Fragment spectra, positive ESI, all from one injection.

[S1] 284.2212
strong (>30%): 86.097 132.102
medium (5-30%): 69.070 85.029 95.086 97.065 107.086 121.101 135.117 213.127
Peaks explained: 135.117 C10H15+, 132.102 C6H14NO2+, 95.086 C7H11+, 86.097 C5H12N+. Ion formula C16H30NO3+; adduct and structure open. Class: Carboxylic acids and derivatives. Retention 304 s.

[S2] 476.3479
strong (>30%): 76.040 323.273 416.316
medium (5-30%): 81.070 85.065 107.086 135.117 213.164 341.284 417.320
Fragment formulas: 416.316 C26H42NO3+, 341.284 C24H37O+, 323.273 C24H35+, 85.065 C5H9O+, 81.070 C6H9+, 76.040 C2H6NO2+. Ion C27H46N3O4+, likely [M+H]+ of C27H45N3O4; structure open. Class: Steroids and steroid derivatives. Retention 304 s.
Chance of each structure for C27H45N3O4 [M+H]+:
  CC(CCC(=O)NCC(=O)O)C1CCC2C3CCC4CC(NC(N)=O)CCC4(C)C3CCC12C (in silico) (15%)
  none of these (85%)

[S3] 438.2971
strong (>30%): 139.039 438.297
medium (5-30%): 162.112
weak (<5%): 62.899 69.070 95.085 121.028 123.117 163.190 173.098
Ion formula C26H41NNaO3+; adduct and structure open. Another ion of the same compound would help confirm this. Retention 305 s.

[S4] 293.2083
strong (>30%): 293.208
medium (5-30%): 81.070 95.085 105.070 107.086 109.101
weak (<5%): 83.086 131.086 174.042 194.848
Ion formula C16H30NaO3+; adduct and structure open. Another ion of the same compound would help confirm this. Retention 305 s.

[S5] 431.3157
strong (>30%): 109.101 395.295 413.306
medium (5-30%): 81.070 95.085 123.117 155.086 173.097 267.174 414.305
Ion formula C27H43O4+; adduct and structure open. Retention 306 s.

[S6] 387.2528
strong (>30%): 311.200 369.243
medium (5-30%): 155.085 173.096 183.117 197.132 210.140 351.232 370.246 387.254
Ion formula C24H35O4+; adduct and structure open. Class: Steroids and steroid derivatives. Retention 307 s.

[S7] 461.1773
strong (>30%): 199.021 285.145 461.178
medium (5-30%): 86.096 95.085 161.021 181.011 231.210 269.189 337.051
Ion C22H30NaO9+, likely [M+Na]+ of C22H30O9; structure open. Class: Organooxygen compounds. Retention 307 s.

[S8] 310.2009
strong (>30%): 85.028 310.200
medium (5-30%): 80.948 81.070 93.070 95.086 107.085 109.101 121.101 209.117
Fragment formulas: 85.028 C4H5O2+, 81.070 C6H9+. Ion formula C17H28NO4+; adduct and structure open. Class: Fatty Acyls. Retention 309 s.

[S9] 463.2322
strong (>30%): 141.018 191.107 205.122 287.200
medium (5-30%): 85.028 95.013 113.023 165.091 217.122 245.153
Main product ions: 205.122 C13H17O2+, 191.107 C12H15O2+, 141.018 C6H5O4+. Ion formula C25H35O8+; adduct and structure open. Retention 309 s.

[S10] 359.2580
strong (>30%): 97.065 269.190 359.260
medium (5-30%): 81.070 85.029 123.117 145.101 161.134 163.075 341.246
Ion formula C23H35O3+; adduct and structure open. Class: Steroids and steroid derivatives. Retention 309 s.

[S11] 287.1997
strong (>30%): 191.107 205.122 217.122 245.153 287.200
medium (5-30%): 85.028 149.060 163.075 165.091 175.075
Fragment formulas: 245.153 C16H21O2+, 217.122 C14H17O2+, 205.122 C13H17O2+, 191.107 C12H15O2+, 163.075 C10H11O2+, 149.060 C9H9O2+. Ion formula C19H27O2+; adduct and structure open. Class: Prenol lipids. Co-elutes with S9, which gives this ion as a fragment: possibly formed in the source. Retention 310 s.

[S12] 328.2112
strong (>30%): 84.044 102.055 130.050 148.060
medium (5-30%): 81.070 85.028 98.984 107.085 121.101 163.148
Fragment formulas: 148.060 C5H10NO4+, 130.050 C5H8NO3+. Ion formula C17H30NO5+; adduct and structure open. Class: Carboxylic acids and derivatives. Retention 310 s.

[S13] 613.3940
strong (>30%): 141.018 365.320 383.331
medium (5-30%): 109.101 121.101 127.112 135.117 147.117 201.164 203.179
Fragments: 383.331 C27H43O+, 141.018 C6H5O4+. Ion C33H57O10+, likely [M+H]+ of C33H56O10; structure open. Class: Steroids and steroid derivatives. Retention 313 s.

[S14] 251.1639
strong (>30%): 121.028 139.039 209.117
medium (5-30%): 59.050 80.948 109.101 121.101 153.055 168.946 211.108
Ion C15H23O3+, likely [M+H]+ of C15H22O3; structure open. Class: Benzene and substituted derivatives. Retention 315 s.
Chance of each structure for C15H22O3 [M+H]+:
  2-Ethylhexyl salicylate, CCCCC(CC)COC(=O)c1ccccc1O (17%)
  Octylparaben, CCCCCCCCOC(=O)c1ccc(O)cc1 (4%)
  propan-2-yl 4-pentoxybenzoate, CCCCCOc1ccc(C(=O)OC(C)C)cc1 (3%)
  none of these (76%)

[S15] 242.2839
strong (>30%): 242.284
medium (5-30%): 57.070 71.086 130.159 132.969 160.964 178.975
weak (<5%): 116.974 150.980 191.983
Ion formula C16H36N+; adduct and structure open. Class: Organonitrogen compounds. Retention 315 s.

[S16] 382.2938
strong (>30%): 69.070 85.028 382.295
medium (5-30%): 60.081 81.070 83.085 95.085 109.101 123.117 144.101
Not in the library, but it fragments like CAR 18:2 offset by -42.0470 = -C3H6. Likely C22H39NO4, observed as [M+H]+. Likely change: C3H6 fewer (shorter chain). The scaffold is a hypothesis. Retention 317 s.

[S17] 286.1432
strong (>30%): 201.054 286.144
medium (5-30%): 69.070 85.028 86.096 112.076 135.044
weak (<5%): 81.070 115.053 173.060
Formula C17H19NO3, ion [M+H]+. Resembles Piperine (O=C(C=CC=Cc1ccc2c(c1)OCO2)N1CCCCC1) but not peak for peak; possibly an isomer. Retention 318 s.

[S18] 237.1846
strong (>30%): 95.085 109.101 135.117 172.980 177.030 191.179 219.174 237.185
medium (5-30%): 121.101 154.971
Ion C15H25O2+, likely [M+H]+ of C15H24O2; structure open. Retention 323 s.
Chance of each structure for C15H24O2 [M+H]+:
  farnesoic acid, CC(C)=CCCC(C)=CCCC(C)=CC(=O)O (26%)
  Sanghuanglin, C=C1CCCC(C)(C)C1CCC(C)=CC(=O)O (6%)
  3,5,6,10-tetramethylundeca-2,4,9-trienoic acid, CC(C)=CCCC(C)C(C)=CC(C)=CC(=O)O (4%)
  none of these (64%)

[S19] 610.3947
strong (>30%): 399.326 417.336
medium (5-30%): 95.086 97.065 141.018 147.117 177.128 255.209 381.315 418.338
Ion C33H56NO9+, likely [M+NH4]+ of C33H52O9; structure open. Class: Steroids and steroid derivatives. Retention 325 s.

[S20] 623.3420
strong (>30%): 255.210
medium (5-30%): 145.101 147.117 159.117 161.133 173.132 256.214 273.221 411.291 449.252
Fragment formulas: 273.221 C19H29O+, 255.210 C19H27+, 147.117 C11H15+. Ion C33H51O11+, likely [M+H]+ of C33H50O11; structure open. Retention 325 s.
Chance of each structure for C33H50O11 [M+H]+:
  CC1C2C(CC3C4CCC5CC(OC6OC(C(=O)O)C(O)C(O)C6O)CCC5(C)C4CCC32C)OC12CCC(C(=O)O)CO2 (in silico) (14%)
  none of these (86%)

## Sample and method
Sample origin: Homo sapiens
Acquired on: Q Exactive
Preparation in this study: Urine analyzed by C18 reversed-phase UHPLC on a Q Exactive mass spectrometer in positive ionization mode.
Sample metadata: material: urine; clinical group: healthy; method: C18 RP-UHPLC positive mode, Q Exactive
Study: SEED Grants - - Urine
Keywords: GNPS, Urine, SEED Grants, Metabolomics
MassIVE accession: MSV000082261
